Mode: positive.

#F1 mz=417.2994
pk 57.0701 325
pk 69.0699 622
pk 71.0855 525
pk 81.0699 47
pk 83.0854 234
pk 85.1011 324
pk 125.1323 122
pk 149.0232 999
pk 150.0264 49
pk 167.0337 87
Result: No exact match. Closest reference: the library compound, CC(CC(=O)OCC=CCO)C1CCC2C3CCC4CC(O)CCC4(C)C3CCC12C ([M+H]+ 433.3312), shifted by -16.0313 (-CH4). Likely C26H40O4, observed as [M+H]+. Treat the relationship as a lead only. RT 8.1 min.
Peak assignments: 167.0337 C8H7O4+; 149.0232 C8H5O3+; 125.1323 C9H17+; 85.1011 C6H13+; 83.0854 C6H11+; 71.0855 C5H11+; 69.0699 C5H9+; 57.0701 C4H9+

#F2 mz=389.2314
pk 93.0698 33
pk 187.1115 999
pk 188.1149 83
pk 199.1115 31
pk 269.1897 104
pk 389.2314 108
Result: C23H33O5+; most likely C23H32O5 as [M+H]+. No structure assigned. RT 5.7 min.
Ranked candidates for C23H32O5 [M+H]+: CC(C)c1ccc2c(c1)C(=O)CC1C(C)(C(=O)OCC(O)CO)CCCC21C (in silico), p=0.06; CC(C)c1ccc2c(c1)C(=O)CC1C(C)(C(=O)OC(CO)CO)CCCC21C (in silico), p=0.04; not listed, p=0.90
Peak assignments: 389.2314 precursor; 269.1897 C19H25O+; 187.1115 C13H15O+

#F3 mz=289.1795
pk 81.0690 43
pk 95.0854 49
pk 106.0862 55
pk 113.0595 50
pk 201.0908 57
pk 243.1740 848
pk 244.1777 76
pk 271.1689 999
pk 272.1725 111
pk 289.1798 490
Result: C18H25O3+; most likely C18H24O3 as [M+H]+. No structure assigned. RT 5.9 min.
Peak assignments: 289.1798 precursor; 271.1689 C18H23O2+ (loss of H2O); 243.1740 C17H23O+ (loss of CH2O2); 201.0908 C13H13O2+ (loss of C5H12O); 113.0595 C6H9O2+; 95.0854 C7H11+; 81.0690 C6H9+

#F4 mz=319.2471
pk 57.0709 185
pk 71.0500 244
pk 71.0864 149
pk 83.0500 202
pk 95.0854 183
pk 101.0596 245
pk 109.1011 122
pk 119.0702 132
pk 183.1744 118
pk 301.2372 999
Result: C17H35O5+; most likely C17H34O5 as [M+H]+. No structure assigned. Class: Fatty Acyls. RT 6.2 min.
Ranked candidates for C17H34O5 [M+H]+: [3-hydroxy-2,2-bis(hydroxymethyl)propyl] dodecanoate, CCCCCCCCCCCC(=O)OCC(CO)(CO)CO, p=0.33; not listed, p=0.67
Peak assignments: 301.2372 C17H33O4+ (loss of H2O); 183.1744 C12H23O+; 119.0702 C5H11O3+; 109.1011 C8H13+; 101.0596 C5H9O2+; 95.0854 C7H11+; 83.0500 C5H7O+; 71.0864 C5H11+; 71.0500 C4H7O+

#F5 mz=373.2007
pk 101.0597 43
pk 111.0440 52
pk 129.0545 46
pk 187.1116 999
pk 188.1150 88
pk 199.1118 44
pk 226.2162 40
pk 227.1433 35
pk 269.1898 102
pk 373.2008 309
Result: The ion is C22H29O5+. Class: Prenol lipids. RT 6.4 min.
Peak assignments: 373.2008 precursor; 269.1898 C19H25O+; 199.1118 C14H15O+; 187.1116 C13H15O+; 129.0545 C6H9O3+; 111.0440 C6H7O2+; 101.0597 C5H9O2+

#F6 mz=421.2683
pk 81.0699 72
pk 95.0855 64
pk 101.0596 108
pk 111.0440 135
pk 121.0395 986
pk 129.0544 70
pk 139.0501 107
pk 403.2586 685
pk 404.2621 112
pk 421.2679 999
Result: Formula only (level 4): ion C23H37N2O5+; adduct uncertain. RT 5.7 min.
Peak assignments: 421.2679 precursor; 403.2586 C23H35N2O4+ (loss of H2O); 139.0501 C6H7N2O2+; 129.0544 C6H9O3+; 121.0395 C6H5N2O+; 111.0440 C6H7O2+; 101.0596 C5H9O2+; 95.0855 C7H11+; 81.0699 C6H9+

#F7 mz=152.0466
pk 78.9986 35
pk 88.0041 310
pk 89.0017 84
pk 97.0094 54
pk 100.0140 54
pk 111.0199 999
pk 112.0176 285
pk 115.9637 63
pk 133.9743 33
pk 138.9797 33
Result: No annotation. RT 8.5 min.

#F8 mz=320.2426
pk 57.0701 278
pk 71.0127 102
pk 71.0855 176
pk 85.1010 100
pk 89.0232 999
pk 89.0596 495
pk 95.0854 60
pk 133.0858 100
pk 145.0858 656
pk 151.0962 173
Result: C16H34NO5+; most likely C16H30O5 as [M+NH4]+. No structure assigned. RT 7.4 min.
Ranked candidates for C16H30O5 [M+NH4]+: dibutyl 2-butoxybutanedioate, CCCCOC(=O)CC(OCCCC)C(=O)OCCCC, p=0.54; bis(2-methylpropyl) 2-(2-methylpropoxy)butanedioate, CC(C)COC(=O)CC(OCC(C)C)C(=O)OCC(C)C, p=0.15; bis(2-methylpropyl) 2-butoxybutanedioate, CCCCOC(CC(=O)OCC(C)C)C(=O)OCC(C)C, p=0.04; not listed, p=0.27
Peak assignments: 151.0962 C6H15O4+; 145.0858 C7H13O3+; 133.0858 C6H13O3+; 95.0854 C7H11+; 89.0596 C4H9O2+; 89.0232 C3H5O3+; 85.1010 C6H13+; 71.0855 C5H11+; 71.0127 C3H3O2+; 57.0701 C4H9+

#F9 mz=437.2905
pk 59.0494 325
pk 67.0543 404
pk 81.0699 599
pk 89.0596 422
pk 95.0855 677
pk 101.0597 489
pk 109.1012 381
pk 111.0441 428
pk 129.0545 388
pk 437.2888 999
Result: Ion formula probably C25H41O6+. This ion alone may not settle the call. RT 6.4 min.
Peak assignments: 437.2888 precursor; 129.0545 C6H9O3+; 111.0441 C6H7O2+; 109.1012 C8H13+; 101.0597 C5H9O2+; 95.0855 C7H11+; 81.0699 C6H9+; 67.0543 C5H7+; 59.0494 C3H7O+

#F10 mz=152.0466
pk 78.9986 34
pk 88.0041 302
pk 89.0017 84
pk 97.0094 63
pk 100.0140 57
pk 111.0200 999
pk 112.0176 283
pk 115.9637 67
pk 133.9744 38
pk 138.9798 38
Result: Not annotated. RT 8.2 min.

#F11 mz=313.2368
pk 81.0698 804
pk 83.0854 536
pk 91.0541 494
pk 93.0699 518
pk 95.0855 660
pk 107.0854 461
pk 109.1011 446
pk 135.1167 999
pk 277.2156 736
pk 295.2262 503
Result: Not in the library, but it fragments like FA 18:2;O offset by +15.9949 = +O. That gives C18H32O4 ([M+H]+). Likely change: an extra oxygen (hydroxylated or oxidized form). Treat the relationship as a lead only. RT 5.7 min.
Peak assignments: 295.2262 C18H31O3+ (loss of H2O); 277.2156 C18H29O2+ (loss of 2 H2O); 135.1167 C10H15+; 109.1011 C8H13+; 107.0854 C8H11+; 95.0855 C7H11+; 93.0699 C7H9+; 91.0541 C7H7+; 83.0854 C6H11+; 81.0698 C6H9+

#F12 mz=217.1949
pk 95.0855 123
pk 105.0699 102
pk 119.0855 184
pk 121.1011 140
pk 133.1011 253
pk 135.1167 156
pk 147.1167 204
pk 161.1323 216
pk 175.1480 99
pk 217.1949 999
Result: The ion is C16H25+. RT 6.4 min.
Peak assignments: 217.1949 precursor; 175.1480 C13H19+ (loss of C3H6); 161.1323 C12H17+ (loss of C4H8); 147.1167 C11H15+ (loss of C5H10); 135.1167 C10H15+ (loss of C6H10); 133.1011 C10H13+ (loss of C6H12); 121.1011 C9H13+ (loss of C7H12); 119.0855 C9H11+ (loss of C7H14); 105.0699 C8H9+; 95.0855 C7H11+

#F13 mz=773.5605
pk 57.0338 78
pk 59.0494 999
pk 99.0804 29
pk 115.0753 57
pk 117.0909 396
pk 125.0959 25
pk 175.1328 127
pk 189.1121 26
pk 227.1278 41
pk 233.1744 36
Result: The ion is C39H81O14+. Class: Organooxygen compounds. RT 6.4 min.
Peak assignments: 227.1278 C12H19O4+; 175.1328 C9H19O3+; 117.0909 C6H13O2+; 115.0753 C6H11O2+; 59.0494 C3H7O+; 57.0338 C3H5O+

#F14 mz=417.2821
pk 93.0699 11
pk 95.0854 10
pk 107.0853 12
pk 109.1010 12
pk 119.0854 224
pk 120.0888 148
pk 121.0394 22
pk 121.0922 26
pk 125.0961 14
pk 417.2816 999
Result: C20H42NaO7+; most likely C20H42O7 as [M+Na]+. No structure assigned. Class: Organooxygen compounds. This ion alone may not settle the call. RT 5.7 min.
Peak assignments: 417.2816 precursor; 125.0961 C8H13O+; 119.0854 C9H11+; 109.1010 C8H13+; 107.0853 C8H11+; 95.0854 C7H11+; 93.0699 C7H9+

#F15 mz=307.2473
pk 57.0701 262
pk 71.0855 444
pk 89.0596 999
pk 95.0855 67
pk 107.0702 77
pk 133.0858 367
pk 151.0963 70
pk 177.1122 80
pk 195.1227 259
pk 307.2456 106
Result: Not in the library, but it fragments like 3,6,9,12-Tetraoxatetracosan-1-ol (CCCCCCCCCCCCOCCOCCOCCOCCO) offset by -56.0626 = -C4H8. That gives C16H34O5 ([M+H]+). The formula is firmer than the structure. RT 5.7 min.
Peak assignments: 307.2456 precursor; 195.1227 C8H19O5+; 177.1122 C8H17O4+; 151.0963 C6H15O4+; 133.0858 C6H13O3+; 107.0702 C4H11O3+; 89.0596 C4H9O2+; 71.0855 C5H11+; 57.0701 C4H9+

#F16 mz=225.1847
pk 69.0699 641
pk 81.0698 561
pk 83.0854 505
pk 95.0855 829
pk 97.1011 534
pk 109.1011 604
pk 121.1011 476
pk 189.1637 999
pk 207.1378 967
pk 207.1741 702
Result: The ion is C14H25O2+. RT 5.6 min.
Peak assignments: 207.1741 C14H23O+ (loss of H2O); 189.1637 C14H21+ (loss of 2 H2O); 121.1011 C9H13+; 109.1011 C8H13+; 97.1011 C7H13+; 95.0855 C7H11+; 83.0854 C6H11+; 81.0698 C6H9+; 69.0699 C5H9+

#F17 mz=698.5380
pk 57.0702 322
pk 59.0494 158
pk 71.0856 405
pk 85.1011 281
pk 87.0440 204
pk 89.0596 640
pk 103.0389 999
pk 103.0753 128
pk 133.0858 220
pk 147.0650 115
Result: C36H76NO11+; most likely C36H72O11 as [M+NH4]+. No structure assigned. Class: Carboxylic acids and derivatives. RT 9.2 min.
Ranked candidates for C36H72O11 [M+NH4]+: CCCCCCCCCCCCCCCCCCOCCOCCOCCOCCOCCOCCOCCOCCOCC(=O)O, p=0.49; not listed, p=0.51
Peak assignments: 147.0650 C6H11O4+; 133.0858 C6H13O3+; 103.0753 C5H11O2+; 103.0389 C4H7O3+; 89.0596 C4H9O2+; 87.0440 C4H7O2+; 85.1011 C6H13+; 71.0856 C5H11+; 59.0494 C3H7O+; 57.0702 C4H9+

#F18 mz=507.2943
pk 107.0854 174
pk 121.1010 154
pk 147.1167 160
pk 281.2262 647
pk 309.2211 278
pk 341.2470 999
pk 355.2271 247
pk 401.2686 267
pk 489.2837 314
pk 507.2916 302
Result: The ion is best explained as C28H43O8+. RT 5.9 min.
Peak assignments: 507.2916 precursor; 489.2837 C28H41O7+ (loss of H2O); 401.2686 C25H37O4+; 355.2271 C23H31O3+; 341.2470 C23H33O2+; 309.2211 C22H29O+; 281.2262 C21H29+; 147.1167 C11H15+; 121.1010 C9H13+; 107.0854 C8H11+

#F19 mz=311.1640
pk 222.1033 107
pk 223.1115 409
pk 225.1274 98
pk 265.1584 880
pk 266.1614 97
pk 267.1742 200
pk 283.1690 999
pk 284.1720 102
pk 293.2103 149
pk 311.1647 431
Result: The ion is C20H23O3+. RT 6.5 min.
Peak assignments: 311.1647 precursor; 283.1690 C19H23O2+ (loss of CO); 267.1742 C19H23O+ (loss of CO2); 265.1584 C19H21O+ (loss of CH2O2); 225.1274 C16H17O+ (loss of C4H6O2); 223.1115 C16H15O+ (loss of C4H8O2); 222.1033 C16H14O+•

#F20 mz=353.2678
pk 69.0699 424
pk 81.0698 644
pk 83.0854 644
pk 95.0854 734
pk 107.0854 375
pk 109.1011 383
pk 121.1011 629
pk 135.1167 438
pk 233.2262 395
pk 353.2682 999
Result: [M+H]+ of C21H36O4. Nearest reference: MG 18:3; the fit is partial. Double-bond position and branching are not determined. Belongs to monoacylglycerol. RT 6.8 min.
Peak assignments: 353.2682 precursor; 233.2262 C17H29+; 135.1167 C10H15+; 121.1011 C9H13+; 109.1011 C8H13+; 107.0854 C8H11+; 95.0854 C7H11+; 83.0854 C6H11+; 81.0698 C6H9+; 69.0699 C5H9+

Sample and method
Source given for the study: built environment
Instrument: Q Exactive
Preparation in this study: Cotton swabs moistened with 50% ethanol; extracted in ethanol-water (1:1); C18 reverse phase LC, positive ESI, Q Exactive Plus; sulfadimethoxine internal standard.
Extract: 50% ethanol
Material: wood surface swab
Method: C18 positive ESI Q Exactive Plus
Setting: teaching building
Surface location: Table
Study: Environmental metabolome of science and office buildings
Tags: built environment
MassIVE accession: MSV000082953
